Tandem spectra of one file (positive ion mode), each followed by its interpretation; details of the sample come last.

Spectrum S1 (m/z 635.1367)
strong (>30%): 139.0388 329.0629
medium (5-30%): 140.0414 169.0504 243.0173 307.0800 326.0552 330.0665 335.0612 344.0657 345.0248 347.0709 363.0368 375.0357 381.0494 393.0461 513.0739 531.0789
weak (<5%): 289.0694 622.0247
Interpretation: Ion formula C30H28NaO14+; adduct and structure open. Likely class: Flavonoids. tR 1.4 min.
Peak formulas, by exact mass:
m/z 139.0388 C7H7O3+
m/z 289.0694 C15H13O6+
m/z 307.0800 C15H15O7+
m/z 335.0612 C12H15O11+
m/z 393.0461 C17H13O11+
m/z 513.0739 C26H18NaO10+

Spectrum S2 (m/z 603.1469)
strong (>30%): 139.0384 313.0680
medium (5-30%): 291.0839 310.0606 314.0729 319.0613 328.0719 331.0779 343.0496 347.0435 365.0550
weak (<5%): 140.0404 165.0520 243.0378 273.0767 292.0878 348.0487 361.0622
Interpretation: Ion formula C30H28NaO12+; adduct and structure open. Likely class: Flavonoids. tR 3.0 min.
Peak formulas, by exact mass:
m/z 139.0384 C7H7O3+
m/z 165.0520 C7H10NaO3+
m/z 319.0613 C10H16NaO10+

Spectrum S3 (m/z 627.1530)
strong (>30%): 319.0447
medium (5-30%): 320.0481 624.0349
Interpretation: Ion formula C27H31O17+; adduct and structure open. Likely class: Flavonoids. tR 3.5 min.
Peak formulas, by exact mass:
m/z 319.0447 C15H11O8+

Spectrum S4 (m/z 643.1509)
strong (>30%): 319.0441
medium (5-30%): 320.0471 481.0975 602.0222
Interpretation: [M+H]+ of C27H30O18: Myricetin 3,3'-digalactoside, O=c1c(OC2OC(CO)C(O)C(O)C2O)c(-c2cc(O)c(O)c(OC3OC(CO)C(O)C(O)C3O)c2)oc2cc(O)cc(O)c12, or an isomer much like it. Likely class: Flavonoids. tR 3.6 min.
Peak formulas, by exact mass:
m/z 319.0441 C15H11O8+
m/z 481.0975 C21H21O13+

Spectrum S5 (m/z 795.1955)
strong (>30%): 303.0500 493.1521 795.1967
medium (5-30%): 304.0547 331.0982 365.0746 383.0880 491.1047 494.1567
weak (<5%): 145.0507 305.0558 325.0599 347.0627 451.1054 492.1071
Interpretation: C33H40NaO21+; most likely C33H40O21 as [M+Na]+. No structure assigned. Likely class: Flavonoids. tR 3.7 min.
Peak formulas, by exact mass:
m/z 303.0500 C15H11O7+
m/z 331.0982 C12H20NaO9+
m/z 491.1047 C12H27O20+
m/z 795.1967 precursor
Structure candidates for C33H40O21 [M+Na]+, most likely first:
0.11 quercetin-3-O-glc-1-3-rham-1-6-glucoside, CC1OC(OCC2OC(Oc3c(-c4ccc(O)c(O)c4)oc4cc(O)cc(O)c4c3=O)C(O)C(O)C2O)C(O)C(OC2OC(CO)C(O)C(O)C2O)C1O
0.04 Quercetin 3-O-glucosylrutinoside, CC1OC(OCC2OC(Oc3c(-c4ccc(O)c(O)c4)oc4cc(O)cc(O)c4c3=O)C(O)C(O)C2O)C(O)C(O)C1OC1OC(CO)C(O)C(O)C1O
0.85 none of these

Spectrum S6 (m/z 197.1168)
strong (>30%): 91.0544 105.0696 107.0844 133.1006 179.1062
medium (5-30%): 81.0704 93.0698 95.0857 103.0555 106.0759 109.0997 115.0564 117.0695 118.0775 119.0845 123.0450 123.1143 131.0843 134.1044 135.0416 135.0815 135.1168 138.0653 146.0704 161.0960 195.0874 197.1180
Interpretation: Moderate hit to Loliolide, CC1(C)CC(O)CC2(C)OC(=O)C=C12; C11H16O3 as [M+H]+. The formula is firmer than the structure. Class: Organoheterocyclic compounds / Benzofurans. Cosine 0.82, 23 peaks. tR 3.7 min.
Peak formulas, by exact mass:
m/z 81.0704 C6H9+
m/z 91.0544 C7H7+
m/z 93.0698 C7H9+
m/z 95.0857 C7H11+
m/z 105.0696 C8H9+ (loss of C3H8O3)
m/z 107.0844 C8H11+ (loss of C3H6O3)
m/z 109.0997 C8H13+ (loss of C3H4O3)
m/z 117.0695 C9H9+ (loss of C2H8O3)
m/z 119.0845 C9H11+ (loss of C2H6O3)
m/z 131.0843 C10H11+ (loss of CH6O3)
m/z 133.1006 C10H13+ (loss of CH2O2 + H2O)
m/z 135.1168 C10H15+ (loss of CH2O3)
m/z 161.0960 C11H13O+ (loss of 2 H2O)
m/z 179.1062 C11H15O2+ (loss of H2O)
m/z 197.1180 precursor

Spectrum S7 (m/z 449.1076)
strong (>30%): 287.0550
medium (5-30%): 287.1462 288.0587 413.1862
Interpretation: Ion formula C21H21O11+; adduct and structure open. Likely class: Flavonoids. tR 3.9 min.
Peak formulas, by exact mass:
m/z 287.0550 C15H11O6+

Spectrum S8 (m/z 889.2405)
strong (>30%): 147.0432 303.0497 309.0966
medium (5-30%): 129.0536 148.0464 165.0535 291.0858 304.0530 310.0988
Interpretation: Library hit: camelliquercetiside C; C41H44O22; [M+H]+; CC1OC(OCC2OC(Oc3c(-c4ccc(O)c(O)c4)oc4cc(O)cc(O)c4c3=O)C(OC(=O)C=Cc3ccc(O)cc3)C(OC3OCC(O)C(O)C3O)C2O)C(O)C(O)C1O. A positional isomer or stereoisomer could give the same spectrum. Compound class: Phenylpropanoids and polyketides > Flavonoids. tR 4.4 min.
Peak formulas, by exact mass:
m/z 129.0536 C6H9O3+
m/z 147.0432 C9H7O2+
m/z 165.0535 C9H9O3+
m/z 291.0858 C15H15O6+
m/z 303.0497 C15H11O7+
m/z 309.0966 C15H17O7+

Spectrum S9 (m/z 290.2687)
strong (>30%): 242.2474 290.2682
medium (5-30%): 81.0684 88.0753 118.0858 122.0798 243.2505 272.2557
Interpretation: C16H36NO3+; most likely C16H35NO3 as [M+H]+. No structure assigned. Likely class: Organonitrogen compounds. tR 5.8 min.
Peak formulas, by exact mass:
m/z 81.0684 C6H9+
m/z 88.0753 C4H10NO+
m/z 118.0858 C5H12NO2+
m/z 122.0798 C4H12NO3+
m/z 242.2474 C15H32NO+ (loss of CH4O2)
m/z 272.2557 C16H34NO2+ (loss of H2O)
m/z 290.2682 precursor
Structure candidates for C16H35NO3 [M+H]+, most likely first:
0.46 N,N-bis(2-hydroxyethyl)dodecan-1-amine oxide, CCCCCCCCCCCC[N+]([O-])(CCO)CCO
0.54 none of these

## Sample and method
Source: Camellia sinensis
Mass spectrometer: maXis
Strain: Green tea
Time: 240 minutes brewing
Brand: Charleston tea Plantation
Extract: ethanol-water (9:1)
Material: brewed tea beverage
Method: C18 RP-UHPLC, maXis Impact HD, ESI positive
Study: Sytem wide MS class 2018 Food group 5 tea
Keywords: tea, food, GFOP
